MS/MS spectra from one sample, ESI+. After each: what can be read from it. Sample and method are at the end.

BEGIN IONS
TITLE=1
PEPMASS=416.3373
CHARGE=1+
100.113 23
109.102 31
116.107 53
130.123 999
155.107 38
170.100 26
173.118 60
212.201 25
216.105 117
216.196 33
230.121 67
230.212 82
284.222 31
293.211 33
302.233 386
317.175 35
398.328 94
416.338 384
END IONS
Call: Best formula C23H45NO5 as [M+H]+; not identified further. Elutes at 413 s.
Peaks: 416.338 = precursor; 398.328 = C23H44NO4+; 302.233 = C16H32NO4+; 230.212 = C13H28NO2+; 173.118 = C9H17O3+; 130.123 = C7H16NO+; 116.107 = C6H14NO+

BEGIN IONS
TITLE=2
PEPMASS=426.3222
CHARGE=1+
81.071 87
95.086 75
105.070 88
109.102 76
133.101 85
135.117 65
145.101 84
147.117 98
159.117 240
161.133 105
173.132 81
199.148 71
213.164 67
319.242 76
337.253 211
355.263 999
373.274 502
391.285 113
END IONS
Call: [M+NH4]+ of C24H40O5: Muricholic acid, CC(CCC(=O)O)C1CCC2C3C(O)C(O)C4CC(O)CCC4(C)C3CCC12C, or an isomer much like it. Elutes at 415 s.
Peaks: 391.285 = C24H39O4+; 373.274 = C24H37O3+; 355.263 = C24H35O2+; 337.253 = C24H33O+; 213.164 = C16H21+; 199.148 = C15H19+; 173.132 = C13H17+; 161.133 = C12H17+; 159.117 = C12H15+; 147.117 = C11H15+; 145.101 = C11H13+; 135.117 = C10H15+; 133.101 = C10H13+; 109.102 = C8H13+; 105.070 = C8H9+; 95.086 = C7H11+; 81.071 = C6H9+
Ranked candidates for C24H40O5 [M+NH4]+: Muricholic acid, CC(CCC(=O)O)C1CCC2C3C(O)C(O)C4CC(O)CCC4(C)C3CCC12C (0.48); CC(CCC(=O)O)C1CCC2C3C(O)CC4CC(O)CCC4(C)C3C(O)CC12C (0.05); something else (0.47)

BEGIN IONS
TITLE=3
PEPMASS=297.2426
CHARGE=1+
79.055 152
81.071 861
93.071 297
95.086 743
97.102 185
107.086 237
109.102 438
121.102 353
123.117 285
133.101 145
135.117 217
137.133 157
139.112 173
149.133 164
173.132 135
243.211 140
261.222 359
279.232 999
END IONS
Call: The ion is C18H33O3+. Elutes at 412 s.
Peaks: 279.232 = C18H31O2+; 261.222 = C18H29O+; 243.211 = C18H27+; 149.133 = C11H17+; 139.112 = C9H15O+; 137.133 = C10H17+; 135.117 = C10H15+; 133.101 = C10H13+; 123.117 = C9H15+; 121.102 = C9H13+; 109.102 = C8H13+; 107.086 = C8H11+; 97.102 = C7H13+; 95.086 = C7H11+; 93.071 = C7H9+; 81.071 = C6H9+; 79.055 = C6H7+

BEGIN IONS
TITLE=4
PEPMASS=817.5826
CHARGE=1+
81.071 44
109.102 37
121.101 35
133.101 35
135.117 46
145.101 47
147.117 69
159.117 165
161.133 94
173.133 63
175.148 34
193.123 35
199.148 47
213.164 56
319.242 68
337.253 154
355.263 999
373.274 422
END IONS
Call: The ion is C48H81O10+. Class: Steroids and steroid derivatives. Elutes at 399 s.
Peaks: 373.274 = C24H37O3+; 355.263 = C24H35O2+; 337.253 = C24H33O+; 319.242 = C24H31+; 213.164 = C16H21+; 199.148 = C15H19+; 173.133 = C13H17+; 161.133 = C12H17+; 159.117 = C12H15+; 147.117 = C11H15+; 145.101 = C11H13+; 135.117 = C10H15+; 81.071 = C6H9+
Ranked candidates for C24H40O5 [2M+H]+: Muricholic acid, CC(CCC(=O)O)C1CCC2C3C(O)C(O)C4CC(O)CCC4(C)C3CCC12C (0.30); something else (0.70)

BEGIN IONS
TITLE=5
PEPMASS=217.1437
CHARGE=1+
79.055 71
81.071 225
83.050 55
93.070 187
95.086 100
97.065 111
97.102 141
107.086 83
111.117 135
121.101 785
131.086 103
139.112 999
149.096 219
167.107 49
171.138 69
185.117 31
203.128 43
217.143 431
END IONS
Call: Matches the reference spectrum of 10-Methoxy-10-oxodecanoic acid. Formula C11H20O4, ion [M+H]+, structure COC(=O)CCCCCCCCC(=O)O. In shorthand, FA 10:1;O2 methyl ester. A positional isomer or stereoisomer could give the same spectrum. Elutes at 403 s.
Peaks: 217.143 = precursor; 203.128 = C10H19O4+; 185.117 = C10H17O3+; 171.138 = C10H19O2+; 167.107 = C10H15O2+; 149.096 = C10H13O+; 139.112 = C9H15O+; 131.086 = C10H11+; 121.101 = C9H13+; 111.117 = C8H15+; 107.086 = C8H11+; 97.102 = C7H13+; 97.065 = C6H9O+; 95.086 = C7H11+; 93.070 = C7H9+; 83.050 = C5H7O+; 81.071 = C6H9+; 79.055 = C6H7+

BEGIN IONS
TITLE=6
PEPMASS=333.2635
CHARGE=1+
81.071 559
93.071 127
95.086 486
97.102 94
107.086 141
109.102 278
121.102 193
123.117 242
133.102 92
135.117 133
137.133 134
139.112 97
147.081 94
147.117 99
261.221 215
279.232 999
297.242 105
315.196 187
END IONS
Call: C18H37O5+; most likely C18H36O5 as [M+H]+. No structure assigned. Elutes at 412 s.
Peaks: 297.242 = C18H33O3+; 279.232 = C18H31O2+; 261.221 = C18H29O+; 147.117 = C11H15+; 147.081 = C10H11O+; 139.112 = C9H15O+; 137.133 = C10H17+; 135.117 = C10H15+; 133.102 = C10H13+; 123.117 = C9H15+; 121.102 = C9H13+; 109.102 = C8H13+; 107.086 = C8H11+; 97.102 = C7H13+; 95.086 = C7H11+; 93.071 = C7H9+; 81.071 = C6H9+

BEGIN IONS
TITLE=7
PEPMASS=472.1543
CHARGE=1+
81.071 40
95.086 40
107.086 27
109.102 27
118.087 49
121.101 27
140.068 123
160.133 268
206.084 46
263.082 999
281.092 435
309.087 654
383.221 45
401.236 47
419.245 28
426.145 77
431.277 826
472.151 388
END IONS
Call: Not annotated. Elutes at 405 s.

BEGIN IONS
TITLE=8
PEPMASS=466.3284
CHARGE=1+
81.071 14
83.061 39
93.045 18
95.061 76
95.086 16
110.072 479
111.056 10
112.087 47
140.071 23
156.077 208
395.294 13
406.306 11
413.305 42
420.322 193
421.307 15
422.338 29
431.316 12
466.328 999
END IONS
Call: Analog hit: FA 18:1 amide of histidine | [M+H]+ | delta +46.0055 | +CH2O2. Likely C25H43N3O5, observed as [M+H]+. The formula is firmer than the structure. Elutes at 396 s.
Peaks: 466.328 = precursor; 420.322 = C24H42N3O3+; 156.077 = C6H10N3O2+; 110.072 = C5H8N3+; 95.086 = C7H11+; 95.061 = C5H7N2+; 93.045 = C5H5N2+; 83.061 = C4H7N2+; 81.071 = C6H9+

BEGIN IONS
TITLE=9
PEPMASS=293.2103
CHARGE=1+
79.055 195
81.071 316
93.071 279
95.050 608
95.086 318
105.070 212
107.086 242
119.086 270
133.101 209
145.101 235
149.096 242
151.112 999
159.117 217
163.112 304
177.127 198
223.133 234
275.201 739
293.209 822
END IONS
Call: No annotation. Elutes at 394 s.

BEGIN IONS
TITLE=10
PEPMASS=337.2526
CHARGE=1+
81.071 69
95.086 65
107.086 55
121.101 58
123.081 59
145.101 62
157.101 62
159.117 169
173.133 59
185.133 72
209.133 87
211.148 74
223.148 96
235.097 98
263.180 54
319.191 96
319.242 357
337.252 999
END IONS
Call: Ion formula probably C24H33O+. Elutes at 399 s.
Peaks: 337.252 = precursor; 319.242 = C24H31+; 263.180 = C20H23+; 223.148 = C17H19+; 211.148 = C16H19+; 209.133 = C16H17+; 185.133 = C14H17+; 173.133 = C13H17+; 159.117 = C12H15+; 157.101 = C12H13+; 145.101 = C11H13+; 123.081 = C8H11O+; 121.101 = C9H13+; 107.086 = C8H11+; 95.086 = C7H11+; 81.071 = C6H9+

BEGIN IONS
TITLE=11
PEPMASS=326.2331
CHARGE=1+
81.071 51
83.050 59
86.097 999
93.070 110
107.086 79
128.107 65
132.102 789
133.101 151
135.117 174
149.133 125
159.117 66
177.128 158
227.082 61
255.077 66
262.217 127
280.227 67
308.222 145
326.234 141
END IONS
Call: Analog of 3-hydroxylauroyl leucine (CCCCCCCCCC(O)CC(=O)NC(CC(C)C)C(=O)O); mass difference -4.0313, -H4. That gives C18H31NO4 ([M+H]+). Most simply four fewer hydrogens (two more double bonds or rings), position undetermined. The formula is firmer than the structure. Elutes at 395 s.
Peaks: 326.234 = precursor; 308.222 = C18H30NO3+; 280.227 = C17H30NO2+; 262.217 = C17H28NO+; 177.128 = C12H17O+; 159.117 = C12H15+; 132.102 = C6H14NO2+; 107.086 = C8H11+; 93.070 = C7H9+; 86.097 = C5H12N+; 81.071 = C6H9+

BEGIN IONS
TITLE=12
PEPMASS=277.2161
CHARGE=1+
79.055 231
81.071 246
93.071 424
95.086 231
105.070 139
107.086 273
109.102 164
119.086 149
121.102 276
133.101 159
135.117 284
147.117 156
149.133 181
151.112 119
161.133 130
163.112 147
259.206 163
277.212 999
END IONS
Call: Unknown. Elutes at 390 s.

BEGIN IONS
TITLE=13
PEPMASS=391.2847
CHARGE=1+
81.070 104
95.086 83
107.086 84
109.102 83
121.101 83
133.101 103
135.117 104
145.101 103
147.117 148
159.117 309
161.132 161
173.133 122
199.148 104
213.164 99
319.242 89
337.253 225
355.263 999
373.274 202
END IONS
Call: C24H39O4+; most likely C24H38O4 as [M+H]+. No structure assigned. Class: Steroids and steroid derivatives. Elutes at 397 s.
Peaks: 373.274 = C24H37O3+; 355.263 = C24H35O2+; 337.253 = C24H33O+; 319.242 = C24H31+; 213.164 = C16H21+; 199.148 = C15H19+; 173.133 = C13H17+; 161.132 = C12H17+; 159.117 = C12H15+; 147.117 = C11H15+; 145.101 = C11H13+; 135.117 = C10H15+; 133.101 = C10H13+; 121.101 = C9H13+; 109.102 = C8H13+; 107.086 = C8H11+; 95.086 = C7H11+; 81.070 = C6H9+
Ranked candidates for C24H38O4 [M+H]+: CC(CCC(=O)O)C1CCC2C3CC(=O)C4CC(O)CCC4(C)C3CCC12C (0.09); 3beta,7beta-Dihydroxychol-5-en-24-oic Acid, CC(CCC(=O)O)C1CCC2C3C(O)C=C4CC(O)CCC4(C)C3CCC12C (0.05); something else (0.86)

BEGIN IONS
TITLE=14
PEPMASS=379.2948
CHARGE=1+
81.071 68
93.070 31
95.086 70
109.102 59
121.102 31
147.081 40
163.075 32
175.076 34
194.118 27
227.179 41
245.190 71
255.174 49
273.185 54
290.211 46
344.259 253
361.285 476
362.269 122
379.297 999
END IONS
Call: C22H39N2O3+; most likely C22H38N2O3 as [M+H]+. No structure assigned. Elutes at 409 s.
Peaks: 379.297 = precursor; 362.269 = C22H36NO3+; 361.285 = C22H37N2O2+; 344.259 = C22H34NO2+; 290.211 = C18H28NO2+; 245.190 = C17H25O+; 194.118 = C11H16NO2+; 175.076 = C11H11O2+; 163.075 = C10H11O2+; 147.081 = C10H11O+; 121.102 = C9H13+; 109.102 = C8H13+; 95.086 = C7H11+; 93.070 = C7H9+

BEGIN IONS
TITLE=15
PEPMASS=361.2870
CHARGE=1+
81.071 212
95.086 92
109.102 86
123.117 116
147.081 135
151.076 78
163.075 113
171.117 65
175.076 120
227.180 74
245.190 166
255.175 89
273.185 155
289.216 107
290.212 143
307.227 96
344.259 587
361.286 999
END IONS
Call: The ion is C22H37N2O2+. Elutes at 404 s.
Peaks: 361.286 = precursor; 344.259 = C22H34NO2+; 290.212 = C18H28NO2+; 289.216 = C19H29O2+; 273.185 = C18H25O2+; 245.190 = C17H25O+; 227.180 = C17H23+; 175.076 = C11H11O2+; 171.117 = C13H15+; 163.075 = C10H11O2+; 151.076 = C9H11O2+; 147.081 = C10H11O+; 123.117 = C9H15+; 109.102 = C8H13+; 95.086 = C7H11+; 81.071 = C6H9+

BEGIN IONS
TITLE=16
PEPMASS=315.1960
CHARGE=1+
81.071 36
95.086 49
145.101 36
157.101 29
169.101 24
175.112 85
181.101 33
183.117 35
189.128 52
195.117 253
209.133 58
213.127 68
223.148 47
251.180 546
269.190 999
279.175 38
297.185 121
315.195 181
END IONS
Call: The ion is C20H27O3+. Elutes at 385 s.
Peaks: 315.195 = precursor; 297.185 = C20H25O2+; 269.190 = C19H25O+; 251.180 = C19H23+; 223.148 = C17H19+; 213.127 = C15H17O+; 209.133 = C16H17+; 195.117 = C15H15+; 189.128 = C13H17O+; 175.112 = C12H15O+; 95.086 = C7H11+

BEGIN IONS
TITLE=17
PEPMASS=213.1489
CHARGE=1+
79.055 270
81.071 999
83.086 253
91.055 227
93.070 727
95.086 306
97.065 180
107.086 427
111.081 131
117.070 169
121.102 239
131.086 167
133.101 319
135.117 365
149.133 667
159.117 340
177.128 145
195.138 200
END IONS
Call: The ion is C12H21O3+. Elutes at 387 s.
Peaks: 195.138 = C12H19O2+; 177.128 = C12H17O+; 159.117 = C12H15+; 149.133 = C11H17+; 135.117 = C10H15+; 133.101 = C10H13+; 131.086 = C10H11+; 121.102 = C9H13+; 117.070 = C9H9+; 111.081 = C7H11O+; 107.086 = C8H11+; 97.065 = C6H9O+; 95.086 = C7H11+; 93.070 = C7H9+; 91.055 = C7H7+; 83.086 = C6H11+; 81.071 = C6H9+; 79.055 = C6H7+

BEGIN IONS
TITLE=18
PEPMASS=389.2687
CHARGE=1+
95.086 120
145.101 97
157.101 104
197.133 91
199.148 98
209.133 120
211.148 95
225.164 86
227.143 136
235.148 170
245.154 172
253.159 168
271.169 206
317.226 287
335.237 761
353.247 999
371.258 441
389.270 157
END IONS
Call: The ion is C24H37O4+. Elutes at 407 s.
Peaks: 389.270 = precursor; 371.258 = C24H35O3+; 353.247 = C24H33O2+; 335.237 = C24H31O+; 317.226 = C24H29+; 271.169 = C18H23O2+; 245.154 = C16H21O2+; 227.143 = C16H19O+; 225.164 = C17H21+; 211.148 = C16H19+; 209.133 = C16H17+; 199.148 = C15H19+; 197.133 = C15H17+; 157.101 = C12H13+; 145.101 = C11H13+; 95.086 = C7H11+

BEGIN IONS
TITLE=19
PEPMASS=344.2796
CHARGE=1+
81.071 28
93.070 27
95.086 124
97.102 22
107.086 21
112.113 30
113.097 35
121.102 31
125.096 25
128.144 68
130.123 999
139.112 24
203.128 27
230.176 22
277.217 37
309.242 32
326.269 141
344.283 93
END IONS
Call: The ion is C19H38NO4+. Elutes at 411 s.
Peaks: 344.283 = precursor; 326.269 = C19H36NO3+; 130.123 = C7H16NO+; 128.144 = C8H18N+; 95.086 = C7H11+

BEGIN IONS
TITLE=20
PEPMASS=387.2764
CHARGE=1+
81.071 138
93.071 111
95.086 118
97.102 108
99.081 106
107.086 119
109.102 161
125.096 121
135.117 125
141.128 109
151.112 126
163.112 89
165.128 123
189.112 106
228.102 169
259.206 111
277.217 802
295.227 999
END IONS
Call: C21H39O6+; most likely C21H38O6 as [M+H]+. No structure assigned. Elutes at 402 s.
Peaks: 295.227 = C18H31O3+; 277.217 = C18H29O2+; 259.206 = C18H27O+; 189.112 = C9H17O4+; 165.128 = C11H17O+; 163.112 = C11H15O+; 151.112 = C10H15O+; 141.128 = C9H17O+; 135.117 = C10H15+; 125.096 = C8H13O+; 109.102 = C8H13+; 107.086 = C8H11+; 99.081 = C6H11O+; 97.102 = C7H13+; 95.086 = C7H11+; 93.071 = C7H9+; 81.071 = C6H9+

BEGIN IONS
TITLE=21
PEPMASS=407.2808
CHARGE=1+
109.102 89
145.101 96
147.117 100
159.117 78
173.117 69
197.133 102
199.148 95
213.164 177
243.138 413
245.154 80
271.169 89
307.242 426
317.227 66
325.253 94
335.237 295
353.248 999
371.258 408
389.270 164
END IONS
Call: [M+H]+, C24H38O5, C(=O)(O)CCC(C)C1CCC2C3C(O)CC4CC(O)CCC4(C)C3CC(=O)C12C, 3-alpha-7-beta-12-keto [level 2]. Elutes at 410 s.
Peaks: 389.270 = C24H37O4+; 371.258 = C24H35O3+; 353.248 = C24H33O2+; 335.237 = C24H31O+; 325.253 = C23H33O+; 317.227 = C24H29+; 307.242 = C23H31+; 245.154 = C16H21O2+; 213.164 = C16H21+; 199.148 = C15H19+; 197.133 = C15H17+; 159.117 = C12H15+; 147.117 = C11H15+; 145.101 = C11H13+; 109.102 = C8H13+

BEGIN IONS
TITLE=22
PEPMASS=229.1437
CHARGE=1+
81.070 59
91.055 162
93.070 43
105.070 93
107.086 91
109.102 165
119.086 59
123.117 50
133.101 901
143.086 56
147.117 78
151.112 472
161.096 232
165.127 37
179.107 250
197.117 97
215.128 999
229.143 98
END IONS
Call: C12H21O4+; most likely C12H20O4 as [M+H]+. No structure assigned. Elutes at 391 s.
Peaks: 229.143 = precursor; 215.128 = C11H19O4+; 197.117 = C11H17O3+; 179.107 = C11H15O2+; 161.096 = C11H13O+; 151.112 = C10H15O+; 147.117 = C11H15+; 143.086 = C11H11+; 133.101 = C10H13+; 123.117 = C9H15+; 119.086 = C9H11+; 109.102 = C8H13+; 107.086 = C8H11+; 105.070 = C8H9+; 93.070 = C7H9+; 91.055 = C7H7+; 81.070 = C6H9+

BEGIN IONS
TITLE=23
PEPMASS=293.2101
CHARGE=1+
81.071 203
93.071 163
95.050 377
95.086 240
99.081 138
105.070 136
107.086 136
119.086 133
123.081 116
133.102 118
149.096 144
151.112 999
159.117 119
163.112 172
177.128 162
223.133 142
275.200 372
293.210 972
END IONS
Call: Unknown. Elutes at 414 s.

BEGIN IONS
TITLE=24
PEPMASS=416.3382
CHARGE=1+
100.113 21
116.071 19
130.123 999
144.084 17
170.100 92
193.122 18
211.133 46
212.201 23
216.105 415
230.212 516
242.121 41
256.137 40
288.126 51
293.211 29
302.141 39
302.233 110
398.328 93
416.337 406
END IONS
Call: Unknown. Elutes at 407 s.

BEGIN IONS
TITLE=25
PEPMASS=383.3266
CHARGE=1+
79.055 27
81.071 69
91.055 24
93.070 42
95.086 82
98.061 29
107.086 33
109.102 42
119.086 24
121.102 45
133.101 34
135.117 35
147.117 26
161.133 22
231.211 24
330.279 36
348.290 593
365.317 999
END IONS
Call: C22H43N2O3+; most likely C22H42N2O3 as [M+H]+. No structure assigned. Elutes at 409 s.
Peaks: 365.317 = C22H41N2O2+; 348.290 = C22H38NO2+; 121.102 = C9H13+; 109.102 = C8H13+; 95.086 = C7H11+; 93.070 = C7H9+; 81.071 = C6H9+

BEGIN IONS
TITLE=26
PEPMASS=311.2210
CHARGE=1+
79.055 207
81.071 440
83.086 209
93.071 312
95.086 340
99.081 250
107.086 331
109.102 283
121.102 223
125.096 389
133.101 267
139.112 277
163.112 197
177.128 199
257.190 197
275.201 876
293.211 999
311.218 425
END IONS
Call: The ion is C18H31O4+. Elutes at 403 s.
Peaks: 293.211 = C18H29O3+; 275.201 = C18H27O2+; 257.190 = C18H25O+; 177.128 = C12H17O+; 163.112 = C11H15O+; 139.112 = C9H15O+; 133.101 = C10H13+; 125.096 = C8H13O+; 121.102 = C9H13+; 109.102 = C8H13+; 107.086 = C8H11+; 99.081 = C6H11O+; 95.086 = C7H11+; 93.071 = C7H9+; 83.086 = C6H11+; 81.071 = C6H9+; 79.055 = C6H7+

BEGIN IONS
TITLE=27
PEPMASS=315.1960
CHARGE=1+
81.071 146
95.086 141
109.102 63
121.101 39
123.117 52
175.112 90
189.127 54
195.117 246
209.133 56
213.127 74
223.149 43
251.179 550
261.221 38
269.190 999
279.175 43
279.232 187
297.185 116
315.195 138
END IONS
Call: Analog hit: 7-hydroxy-1,4a-dimethyl-9-oxo-7-propan-2-yl-2,3,4,4b,5,6,10,10a-octahydrophenanthrene-1-carboxylic acid | CC(C)C1(O)C=C2C(=O)CC3C(C)(C(=O)O)CCCC3(C)C2CC1 | [M+H-H2O]+ | delta -2.0157 | -H2. Ion formula C20H27O3+. Treat the relationship as a lead only. Elutes at 406 s.
Peaks: 315.195 = precursor; 297.185 = C20H25O2+; 269.190 = C19H25O+; 251.179 = C19H23+; 223.149 = C17H19+; 213.127 = C15H17O+; 209.133 = C16H17+; 195.117 = C15H15+; 189.127 = C13H17O+; 175.112 = C12H15O+; 123.117 = C9H15+; 121.101 = C9H13+; 109.102 = C8H13+; 95.086 = C7H11+; 81.071 = C6H9+

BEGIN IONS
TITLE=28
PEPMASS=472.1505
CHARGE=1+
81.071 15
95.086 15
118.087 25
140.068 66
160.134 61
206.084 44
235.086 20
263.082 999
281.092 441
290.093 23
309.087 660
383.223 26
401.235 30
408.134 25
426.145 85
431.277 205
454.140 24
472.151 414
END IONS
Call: C26H22N3O6+; most likely C26H21N3O6 as [M+H]+. No structure assigned. Elutes at 404 s.
Peaks: 472.151 = precursor; 426.145 = C25H20N3O4+; 309.087 = C17H13N2O4+; 281.092 = C16H13N2O3+; 263.082 = C16H11N2O2+
Ranked candidates for C26H21N3O6 [M+H]+: O=C(NC(Cc1ccc(O)cc1)C(=O)O)c1cc2c([nH]c3ccccc32)c(-c2ccc(CO)o2)n1 (in silico) (0.19); something else (0.81)

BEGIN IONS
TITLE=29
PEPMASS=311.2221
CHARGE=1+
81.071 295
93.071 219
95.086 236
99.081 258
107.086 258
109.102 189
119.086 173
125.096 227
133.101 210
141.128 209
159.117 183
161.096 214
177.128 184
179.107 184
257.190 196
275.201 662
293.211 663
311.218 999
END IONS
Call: Unassigned. Elutes at 397 s.

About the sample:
Organism or sample type: Mus musculus
Acquired on: Q Exactive
Preparation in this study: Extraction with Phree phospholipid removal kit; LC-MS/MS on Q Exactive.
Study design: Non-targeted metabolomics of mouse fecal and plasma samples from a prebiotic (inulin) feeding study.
Sample metadata: extract: Phree phospholipid removal kit; material: feces; treatment: inulin prebiotic
Dataset: Plasma and Fecal Samples
Tags: metabolomics, plasma
Repository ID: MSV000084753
